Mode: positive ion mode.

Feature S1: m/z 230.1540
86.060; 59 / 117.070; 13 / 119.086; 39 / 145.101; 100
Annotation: Ion formula C15H20NO+; adduct and structure open. Observed at 443 s.
Annotated peaks: m/z 86.060 C4H8NO+ | m/z 117.070 C9H9+ | m/z 119.086 C9H11+ | m/z 145.101 C11H13+ (loss of C4H7NO)

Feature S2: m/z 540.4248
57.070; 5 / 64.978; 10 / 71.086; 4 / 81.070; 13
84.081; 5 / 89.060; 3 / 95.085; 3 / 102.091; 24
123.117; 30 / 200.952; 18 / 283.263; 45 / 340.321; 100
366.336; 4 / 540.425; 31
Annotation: Likely formula C31H57NO6 ([M+H]+, ion C31H58NO6+). Observed at 445 s.
Chance of each structure for C31H57NO6 [M+H]+: CCCCCCCCCCCCCCCC(=O)OCCN1C(C)(C)CC(OC(=O)CCC(=O)O)CC1(C)C (in silico): 0.23 | not listed: 0.77
Annotated peaks: m/z 57.070 C4H9+ | m/z 71.086 C5H11+ | m/z 81.070 C6H9+ | m/z 84.081 C5H10N+ | m/z 102.091 C5H12NO+ | m/z 123.117 C9H15+ | m/z 283.263 C18H35O2+ | m/z 340.321 C21H42NO2+ | m/z 366.336 C23H44NO2+ | m/z 540.425 precursor

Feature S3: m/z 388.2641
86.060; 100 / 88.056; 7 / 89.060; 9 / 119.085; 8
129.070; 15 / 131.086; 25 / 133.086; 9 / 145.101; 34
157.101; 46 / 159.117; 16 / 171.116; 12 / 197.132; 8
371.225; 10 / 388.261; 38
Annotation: Ion formula C27H34NO+; adduct and structure open. Observed at 446 s.
Annotated peaks: m/z 86.060 C4H8NO+ | m/z 119.085 C9H11+ | m/z 129.070 C10H9+ | m/z 131.086 C10H11+ | m/z 145.101 C11H13+ | m/z 157.101 C12H13+ | m/z 159.117 C12H15+ | m/z 171.116 C13H15+ | m/z 197.132 C15H17+ | m/z 388.261 precursor

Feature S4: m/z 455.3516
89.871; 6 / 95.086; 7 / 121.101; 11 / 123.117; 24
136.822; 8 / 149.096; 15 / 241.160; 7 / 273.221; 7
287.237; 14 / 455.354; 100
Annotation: Ion formula C30H47O3+; adduct and structure open. Observed at 452 s.
Chance of each structure for C30H46O3 [M+H]+: CC1(C)CCC2(C)CC(=O)C3(C)C4=C(CCC3(C)C2C1)C1(C)CCC(O)C(C)(C)C1CC4=O: 0.16 | glycyrrhetaldehyde, CC1(C=O)CCC2(C)CCC3(C)C(=CC(=O)C4C5(C)CCC(O)C(C)(C)C5CCC43C)C2C1: 0.06 | CC1(C)CCC2(C)CCC3(C)C(=CC(=O)C4C5(C)CCC(=O)OC(C)(C)C5CCC43C)C2C1: 0.05 | CC1C(=O)CC(=O)C2C1(C)CCC1C2(C)CCC2(C)C3CC(C)(C)CCC3(C)CCC12C=O: 0.04 | not listed: 0.69
Annotated peaks: m/z 95.086 C7H11+ | m/z 121.101 C9H13+ | m/z 123.117 C9H15+ | m/z 149.096 C10H13O+ | m/z 273.221 C19H29O+ | m/z 287.237 C20H31O+ | m/z 455.354 precursor

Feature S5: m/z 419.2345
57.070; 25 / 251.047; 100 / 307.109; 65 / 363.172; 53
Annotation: Ion formula C24H36O4P+; adduct and structure open. Likely class: Organic phosphoric acids and derivatives. Possibly formed in the source. Observed at 453 s.
Annotated peaks: m/z 57.070 C4H9+ | m/z 251.047 C12H12O4P+ | m/z 307.109 C16H20O4P+ | m/z 363.172 C20H28O4P+ (loss of C4H8)

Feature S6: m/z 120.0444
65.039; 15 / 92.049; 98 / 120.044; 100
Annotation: [M+H-H2O]+ of C7H7NO2: 2-Aminobenzoic acid, Nc1ccccc1C(=O)O. Observed at 467 s.
Chance of each structure for C7H7NO2 [M+H-H2O]+: 2-Aminobenzoic acid, Nc1ccccc1C(=O)O: 0.94 | not listed: 0.06
Annotated peaks: m/z 65.039 C5H5+ (loss of C2HNO) | m/z 92.049 C6H6N+ (loss of CO) | m/z 120.044 precursor

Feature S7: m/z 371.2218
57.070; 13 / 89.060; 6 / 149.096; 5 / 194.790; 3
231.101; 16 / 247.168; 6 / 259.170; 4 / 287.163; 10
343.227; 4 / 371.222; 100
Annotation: Ion formula C23H31O4+; adduct and structure open. Observed at 483 s.
Annotated peaks: m/z 57.070 C4H9+ | m/z 149.096 C10H13O+ | m/z 231.101 C14H15O3+ | m/z 259.170 C17H23O2+ | m/z 287.163 C18H23O3+ (loss of C5H8O) | m/z 343.227 C22H31O3+ (loss of CO) | m/z 371.222 precursor

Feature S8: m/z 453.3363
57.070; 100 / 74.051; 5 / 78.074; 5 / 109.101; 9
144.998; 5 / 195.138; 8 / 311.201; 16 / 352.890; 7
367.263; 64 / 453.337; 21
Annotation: Ion formula C30H45O3+; adduct and structure open. Observed at 509 s.
Annotated peaks: m/z 57.070 C4H9+ | m/z 109.101 C8H13+ | m/z 195.138 C12H19O2+ | m/z 311.201 C21H27O2+ | m/z 367.263 C25H35O2+ (loss of C5H10O) | m/z 453.337 precursor

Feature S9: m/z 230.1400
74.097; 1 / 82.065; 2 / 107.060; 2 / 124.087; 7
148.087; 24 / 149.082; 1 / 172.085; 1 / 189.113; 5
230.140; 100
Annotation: Ion formula C12H16N5+; adduct and structure open. Observed at 707 s.
Annotated peaks: m/z 74.097 C4H12N+ | m/z 82.065 C5H8N+ | m/z 107.060 C6H7N2+ | m/z 124.087 C6H10N3+ | m/z 148.087 C8H10N3+ (loss of C4H6N2) | m/z 149.082 C7H9N4+ (loss of C5H7N) | m/z 189.113 C10H13N4+ (loss of C2H3N) | m/z 230.140 precursor

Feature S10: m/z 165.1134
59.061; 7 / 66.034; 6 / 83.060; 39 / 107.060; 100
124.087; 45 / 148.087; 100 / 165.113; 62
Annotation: Ion formula C8H13N4+; adduct and structure open. Observed at 709 s.
Annotated peaks: m/z 59.061 C2H7N2+ | m/z 66.034 C4H4N+ (loss of C4H9N3) | m/z 83.060 C4H7N2+ (loss of C4H6N2) | m/z 107.060 C6H7N2+ (loss of C2H6N2) | m/z 124.087 C6H10N3+ (loss of C2H3N) | m/z 148.087 C8H10N3+ (loss of NH3) | m/z 165.113 precursor

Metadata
Source given for the study: environmental samples
Instrument: Q Exactive
Study design: Environmental samples from many habitats (soil, sediment, water, plants, animals) contributed to the Earth Microbiome Project were profiled by untargeted LC-MS/MS. The design is a cross-habitat survey without a single intervention; blanks and QC mixes are included.
This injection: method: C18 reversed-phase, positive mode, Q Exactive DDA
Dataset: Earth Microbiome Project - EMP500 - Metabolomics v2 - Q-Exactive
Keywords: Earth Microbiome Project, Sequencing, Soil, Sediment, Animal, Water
